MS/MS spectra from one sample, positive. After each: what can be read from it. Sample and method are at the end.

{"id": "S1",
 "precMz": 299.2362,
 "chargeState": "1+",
 "peaks": [[299.2371,100,"precursor"],[281.2259,45,"C21H29+ (H2O lost)"],[159.1167,45,"C12H15+"],[145.1009,37,"C11H13+"],[95.0856,29,"C7H11+"],[133.1012,26,"C10H13+"],[107.0857,21,"C8H11+"],[147.1166,20,"C11H15+"],[131.0852,19,"C10H11+"],[173.1328,18,"C13H17+"],[121.1013,18,"C9H13+"],[81.0702,17,"C6H9+"],[241.1959,17,"C18H25+ (C3H6O lost)"],[93.0701,16,"C7H9+"]]}
Call: Composition C21H31O+; not identified further. Class: Steroids and steroid derivatives. Elutes at 4.8 min.
Possible structures (probability): 5beta-pregnan-3,20-dione, CC(=O)C1CCC2C3CCC4CC(=O)CCC4(C)C3CCC12C as [M+H-H2O]+, p=0.36; CC1=CCC2=C3CCC4CC(=O)CCC4(C)C3CCC2(C)C1 as [M+H]+, p=0.04; C=C=C1CCC2C3CC=C4CC(O)CCC4(C)C3CCC12C as [M+H]+, p=0.04; something else, p=0.56

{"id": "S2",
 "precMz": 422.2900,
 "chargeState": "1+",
 "peaks": [[124.0392,100,"C6H6NO2+"],[422.2878,30,"precursor"],[95.0854,16,"C7H11+"],[405.2645,12,"C24H37O5+ (NH3 lost)"],[81.0700,12,"C6H9+"],[173.1323,11,"C13H17+"],[109.1012,10,"C8H13+"],[145.1013,9,"C11H13+"],[107.0854,8,"C8H11+"],[133.1007,8,"C10H13+"],[187.1480,8,"C14H19+"],[119.0853,8,"C9H11+"],[159.1169,7,"C12H15+"],[93.0700,7,"C7H9+"]]}
Call: Composition C24H40NO5+; not identified further. Elutes at 4.8 min.

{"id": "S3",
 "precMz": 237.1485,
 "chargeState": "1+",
 "peaks": [[237.1466,100,"precursor"],[191.1431,77,"C13H19O+ (CH2O2 lost)"],[219.1383,45,"C14H19O2+ (H2O lost)"],[95.0856,44,"C7H11+"],[177.1270,41,"C12H17O+ (C2H4O2 lost)"],[81.0700,39,"C6H9+"],[109.0646,32,"C7H9O+"],[107.0856,31,"C8H11+"],[121.0649,29,"C8H9O+"],[109.1011,26,"C8H13+"],[93.0701,23,"C7H9+"],[67.0547,21,"C5H7+"],[135.0804,19,"C9H11O+"],[107.0490,19,"C7H7O+"]]}
Call: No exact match. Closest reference: 5-(6-Methyl-6-hydroxyheptyl)furan-2(5H)-one, CC(C)(O)CCCCCC1C=CC(=O)O1 ([M+H-H2O]+ 195.1380), shifted by +42.0106 (+C2H2O). Ion formula C14H21O3+. Probably an acetyl group added; the site is not known. The formula is firmer than the structure. Elutes at 4.8 min.

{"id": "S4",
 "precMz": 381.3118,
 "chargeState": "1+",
 "peaks": [[363.3007,100,"C22H39N2O2+ (H2O lost)"],[346.2741,51,"C22H36NO2+ (H2O + NH3 lost)"],[381.3141,43,"precursor"],[72.0810,41,"C4H10N+"],[292.2266,30,"C18H30NO2+ (C4H11NO lost)"],[163.1114,21,"C11H15O+"],[163.0753,19,"C10H11O2+"],[69.0701,19,"C5H9+"],[227.1278,17],[275.2004,17],[145.1010,17,"C11H13+"],[81.0701,16,"C6H9+"],[151.0754,15,"C9H11O2+"],[95.0855,15,"C7H11+"]]}
Call: Likely formula C22H40N2O3 ([M+H]+, ion C22H41N2O3+). Elutes at 4.9 min.

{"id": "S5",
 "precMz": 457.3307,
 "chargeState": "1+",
 "peaks": [[173.1325,100,"C13H17+"],[149.0960,96],[187.1482,79,"C14H19+"],[119.0854,75,"C9H11+"],[95.0855,70,"C7H11+"],[145.1012,70,"C11H13+"],[121.1009,63,"C9H13+"],[201.1637,62,"C15H21+"],[393.3156,60,"C28H41O+ (CH2O2 + H2O lost)"],[159.1167,59,"C12H15+"],[109.1011,58,"C8H13+"],[149.1324,55,"C11H17+"],[107.0853,53,"C8H11+"],[439.3222,53,"C29H43O3+ (H2O lost)"]]}
Call: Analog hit: Asiatic Acid | CC1CCC2(C(=O)O)CCC3(C)C(=CCC4C5(C)CC(O)C(O)C(C)(CO)C5CCC43C)C2C1C | [M+H-H2O]+ | delta -14.0157 | -CH2. Ion formula C29H45O4+. The formula is firmer than the structure. Elutes at 4.9 min.

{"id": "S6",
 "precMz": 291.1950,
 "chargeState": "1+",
 "peaks": [[291.1951,100,"precursor"],[273.1843,36,"C18H25O2+ (H2O lost)"],[135.0804,36,"C9H11O+"],[81.0701,34,"C6H9+"],[119.0854,26,"C9H11+"],[93.0699,25,"C7H9+"],[107.0856,22,"C8H11+"],[109.0647,21,"C7H9O+"],[105.0699,20,"C8H9+"],[145.1011,17,"C11H13+"],[149.0963,17,"C10H13O+"],[67.0545,17],[131.0856,16,"C10H11+"],[121.1014,16,"C9H13+"]]}
Call: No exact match. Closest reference: 8-[3-oxo-2-[(E)-pent-2-enyl]cyclopenten-1-yl]octanoic acid, CCC=CCC1=C(CCCCCCCC(=O)O)CCC1=O ([M+H]+ 293.2111), shifted by -2.0157 (-H2). That gives C18H26O3 ([M+H]+). The link is tentative. Elutes at 4.9 min.

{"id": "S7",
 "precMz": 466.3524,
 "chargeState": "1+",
 "peaks": [[413.3047,100,"C27H41O3+ (2 H2O + NH3 lost)"],[395.2943,35,"C27H39O2+ (H9NO3 lost)"],[414.3083,16],[145.1013,8,"C11H13+"],[159.1172,8,"C12H15+"],[269.1883,6],[81.0700,5,"C6H9+"],[466.3530,5,"precursor"],[377.2849,5,"C27H37O+ (H11NO4 lost)"],[95.0856,5,"C7H11+"],[157.1010,5,"C12H13+"],[396.2982,4],[173.1324,4,"C13H17+"],[107.0854,4,"C8H11+"]]}
Call: Composition C27H48NO5+; not identified further. Class: Steroids and steroid derivatives. Elutes at 4.9 min.

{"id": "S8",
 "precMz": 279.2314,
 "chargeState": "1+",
 "peaks": [[81.0700,100,"C6H9+"],[95.0855,97,"C7H11+"],[67.0545,70,"C5H7+"],[109.1012,40,"C8H13+"],[279.2319,39,"precursor"],[123.1166,24,"C9H15+"],[93.0699,16,"C7H9+"],[135.1166,15,"C10H15+"],[137.1325,15,"C10H17+"],[121.1011,13,"C9H13+"],[107.0855,13,"C8H11+"],[69.0701,12,"C5H9+"],[79.0544,11,"C6H7+"],[173.1325,10]]}
Call: Composition C18H31O2+; not identified further. Class: Fatty Acyls. Elutes at 4.9 min.

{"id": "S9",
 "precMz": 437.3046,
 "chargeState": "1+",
 "peaks": [[159.1168,100,"C12H15+"],[437.3026,69,"precursor"],[187.1480,66,"C14H19+"],[185.1324,45,"C14H17+"],[95.0854,43,"C7H11+"],[145.1011,41,"C11H13+"],[175.1480,39,"C13H19+"],[119.0854,36,"C9H11+"],[161.1324,35,"C12H17+"],[173.1324,35,"C13H17+"],[201.1635,31,"C15H21+"],[133.1011,30,"C10H13+"],[107.0855,30,"C8H11+"],[147.1167,29,"C11H15+"]]}
Call: Composition C29H41O3+; not identified further. Elutes at 4.9 min.

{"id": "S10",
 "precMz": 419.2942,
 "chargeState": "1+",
 "peaks": [[419.2936,100,"precursor"],[187.1480,64,"C14H19+"],[185.1323,50,"C14H17+"],[173.1324,44,"C13H17+"],[145.1011,35,"C11H13+"],[199.1480,29,"C15H19+"],[119.0853,28,"C9H11+"],[159.1170,24,"C12H15+"],[95.0854,24,"C7H11+"],[161.1322,22,"C12H17+"],[131.0854,21,"C10H11+"],[171.1167,20,"C13H15+"],[157.1009,20,"C12H13+"],[233.1534,19,"C15H21O2+"]]}
Call: Composition C29H39O2+; not identified further. Elutes at 4.9 min.

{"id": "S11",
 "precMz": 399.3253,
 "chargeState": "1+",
 "peaks": [[109.1011,100,"C8H13+"],[127.1117,45,"C8H15O+"],[399.3278,44,"precursor"],[381.3151,32,"C27H41O+ (H2O lost)"],[363.3035,23,"C27H39+ (2 H2O lost)"],[81.0701,23,"C6H9+"],[95.0853,22,"C7H11+"],[107.0856,20,"C8H11+"],[69.0702,17,"C5H9+"],[67.0546,15,"C5H7+"],[255.2107,15,"C19H27+"],[159.1167,14,"C12H15+"],[119.0857,13,"C9H11+"],[225.1639,13,"C17H21+"]]}
Call: Composition C27H43O2+; not identified further. Class: Steroids and steroid derivatives. Elutes at 4.9 min.
Possible structures (probability): CC(CCC1OC1(C)C)C1CCC2C3=CC=C4CC(O)CCC4(C)C3CCC21C as [M+H]+, p=0.06; CC(C)CCC(O)C(C)(O)C1CCC2C3=CC=C4CC(O)CCC4(C)C3CCC21C as [M+H-H2O]+, p=0.05; something else, p=0.89

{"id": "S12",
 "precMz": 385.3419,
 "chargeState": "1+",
 "peaks": [[350.3050,100,"C22H40NO2+ (H2O + NH3 lost)"],[367.3329,99,"C22H43N2O2+ (H2O lost)"],[385.3432,58,"precursor"],[72.0811,55,"C4H10N+"],[95.0853,23,"C7H11+"],[107.0857,14,"C8H11+"],[109.1012,14,"C8H13+"],[81.0700,13,"C6H9+"],[121.1014,12,"C9H13+"],[135.1168,12,"C10H15+"],[159.1173,8,"C12H15+"],[67.0546,8,"C5H7+"],[368.3337,8],[351.3085,7]]}
Call: Likely formula C22H44N2O3 ([M+H]+, ion C22H45N2O3+). Elutes at 4.9 min.

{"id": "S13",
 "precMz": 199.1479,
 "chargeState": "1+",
 "peaks": [[199.1480,100,"precursor"],[157.1011,30,"C12H13+ (C3H6 lost)"],[143.0853,17,"C11H11+ (C4H8 lost)"],[171.1168,15,"C13H15+ (C2H4 lost)"],[74.0967,13],[100.0755,4],[184.1241,4,"C14H16+•"],[142.0776,4,"C11H10+•"],[170.1089,4,"C13H14+•"],[105.0697,3,"C8H9+ (C7H10 lost)"],[119.0855,3,"C9H11+ (C6H8 lost)"],[91.0541,3,"C7H7+"],[129.0695,2,"C10H9+ (C5H10 lost)"],[69.0702,1,"C5H9+"]]}
Call: Composition C15H19+; not identified further. Elutes at 5.0 min.

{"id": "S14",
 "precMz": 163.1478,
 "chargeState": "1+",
 "peaks": [[163.1480,100,"precursor"],[107.0854,82,"C8H11+ (C4H8 lost)"],[93.0698,37,"C7H9+ (C5H10 lost)"],[121.1011,33,"C9H13+ (C3H6 lost)"],[81.0700,31,"C6H9+ (C6H10 lost)"],[95.0855,30,"C7H11+ (C5H8 lost)"],[113.9636,23],[135.1165,16,"C10H15+ (C2H4 lost)"],[69.0702,15,"C5H9+ (C7H10 lost)"],[79.0543,11,"C6H7+ (C6H12 lost)"],[83.0856,10,"C6H11+ (C6H8 lost)"],[131.0486,10],[131.9742,9],[72.9374,8]]}
Call: Composition C12H19+; not identified further. Elutes at 5.0 min.

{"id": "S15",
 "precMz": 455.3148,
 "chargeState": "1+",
 "peaks": [[455.3142,100,"precursor"],[159.1167,86,"C12H15+"],[95.0854,68,"C7H11+"],[187.1478,55,"C14H19+"],[185.1324,55,"C14H17+"],[121.1010,51,"C9H13+"],[437.3047,50,"C29H41O3+ (H2O lost)"],[145.1011,46,"C11H13+"],[161.1323,43,"C12H17+"],[107.0854,43,"C8H11+"],[173.1323,42,"C13H17+"],[175.1479,42,"C13H19+"],[119.0854,40,"C9H11+"],[147.1167,39,"C11H15+"]]}
Call: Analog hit: Asiatic Acid | CC1CCC2(C(=O)O)CCC3(C)C(=CCC4C5(C)CC(O)C(O)C(C)(CO)C5CCC43C)C2C1C | [M+H-H2O]+ | delta -16.0313 | -CH4. Ion formula C29H43O4+. The scaffold is a hypothesis. Elutes at 5.0 min.

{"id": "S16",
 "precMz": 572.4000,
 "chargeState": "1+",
 "peaks": [[131.0702,100,"C6H11O3+"],[59.0495,91,"C3H7O+"],[103.0754,15,"C5H11O2+"],[117.0909,9,"C6H13O2+"],[189.1119,2],[447.3505,2],[132.0734,2]]}
Call: Likely formula C27H54O11 ([M+NH4]+, ion C27H58NO11+). Elutes at 5.0 min.
Possible structures for C27H54O11 [M+NH4]+ (probability): CC(O)COC(C)COC(C)COC(C)COC(C)COC(C)COC(C)COC(C)COC(C)C(=O)O (in silico), p=0.10; CC(O)COC(C)COC(C)COC(C)C(=O)OC(C)COC(C)COC(C)COC(C)COC(C)CO, p=0.08; CC(O)COC(C)COC(C)COC(C)COC(C)COC(C)COC(C)COC(C)COCCC(=O)O, p=0.07; something else, p=0.75

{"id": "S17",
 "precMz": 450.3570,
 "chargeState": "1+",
 "peaks": [[397.3094,100,"C27H41O2+ (2 H2O + NH3 lost)"],[173.1325,42,"C13H17+"],[145.1012,37,"C11H13+"],[185.1324,36,"C14H17+"],[159.1167,36,"C12H15+"],[119.0857,34,"C9H11+"],[161.1326,31,"C12H17+"],[81.0701,30,"C6H9+"],[171.1168,29,"C13H15+"],[121.1012,29,"C9H13+"],[147.1171,28,"C11H15+"],[95.0856,27,"C7H11+"],[271.2053,25],[133.1010,24,"C10H13+"]]}
Call: Composition C27H48NO4+; not identified further. Class: Steroids and steroid derivatives. Elutes at 5.0 min.

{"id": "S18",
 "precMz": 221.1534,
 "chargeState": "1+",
 "peaks": [[221.1538,100,"precursor"],[175.1481,88,"C13H19+ (CH2O2 lost)"],[161.1324,80,"C12H17+ (C2H4O2 lost)"],[119.0856,75,"C9H11+"],[93.0697,46,"C7H9+"],[105.0697,44,"C8H9+"],[107.0854,44,"C8H11+"],[81.0699,36,"C6H9+"],[193.1579,35],[203.1423,35,"C14H19O+ (H2O lost)"],[95.0855,35,"C7H11+"],[133.1010,34,"C10H13+ (C4H8O2 lost)"],[121.1013,31,"C9H13+"],[147.1167,28,"C11H15+ (C3H6O2 lost)"]]}
Call: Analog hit: Walleminone | C=C1CC(O)C(O)C(C)C(=O)CC2C1CC2(C)C | [M+H-H2O]+ | delta -14.0157 | -CH2. Ion formula C14H21O2+. The scaffold is a hypothesis. Elutes at 5.0 min.

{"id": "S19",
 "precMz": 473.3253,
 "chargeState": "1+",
 "peaks": [[149.0960,100,"C10H13O+"],[187.1479,43,"C14H19+"],[173.1324,40,"C13H17+"],[185.1322,36,"C14H17+"],[119.0853,35,"C9H11+"],[107.0856,34,"C8H11+"],[95.0855,33,"C7H11+"],[161.1324,33,"C12H17+"],[145.1011,33,"C11H13+"],[159.1171,31,"C12H15+"],[175.1480,31,"C13H19+"],[135.1169,29,"C10H15+"],[427.3203,28],[147.1169,27,"C11H15+"]]}
Call: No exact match. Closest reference: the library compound, C=C(C)C1CCC2(C(=O)O)CCC3(C)C(CCC4C5(C)CCC(=O)C(C)(C)C5C(O)CC43C)C12 ([M+H]+ 471.3469), shifted by +1.9793 (+O -CH2). So [M+H]+ of C29H44O5. The scaffold is a hypothesis. Elutes at 5.0 min.

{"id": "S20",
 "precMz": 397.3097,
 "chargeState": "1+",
 "peaks": [[397.3095,100,"precursor"],[159.1167,19,"C12H15+"],[95.0854,17,"C7H11+"],[107.0854,16,"C8H11+"],[81.0700,16,"C6H9+"],[145.1010,13,"C11H13+"],[213.1637,12,"C16H21+"],[105.0699,12,"C8H9+"],[241.1948,12,"C18H25+"],[119.0854,12,"C9H11+"],[147.1171,12,"C11H15+"],[121.1013,11,"C9H13+"],[133.1010,11,"C10H13+"],[255.2103,11,"C19H27+"]]}
Call: Composition C27H41O2+; not identified further. Class: Steroids and steroid derivatives. Elutes at 5.0 min.
Possible structures (probability): 3beta,7alpha-Dihydroxy-5-cholestenoate, CC(CCCC(C)C1CCC2C3C(O)C=C4CC(O)CCC4(C)C3CCC12C)C(=O)O as [M+H-2H2O]+, p=0.22; CC(CCCC(C)C1CCC2C3C=CC4=CC(O)CCC4(C)C3CCC12C)C(=O)O as [M+H-H2O]+, p=0.04; 3beta,4beta-dihydroxycholest-5-en-26-oate, CC(CCCC(C)C1CCC2C3CC=C4C(O)C(O)CCC4(C)C3CCC12C)C(=O)O as [M+H-2H2O]+, p=0.04; something else, p=0.70

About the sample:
Species: Mus musculus
Acquired on: Q Exactive
Method: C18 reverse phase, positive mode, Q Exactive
Extract: methanol-water (1:1)
Sleep: sleep deprivation
Latitude and longitude as deposited: 42.06 N, 87.67 W
Treatment: MV
Material: stool
Strain: C57BL/6N
Time: pre sleep deprivation
Study: ONR Primary - Stool
MassIVE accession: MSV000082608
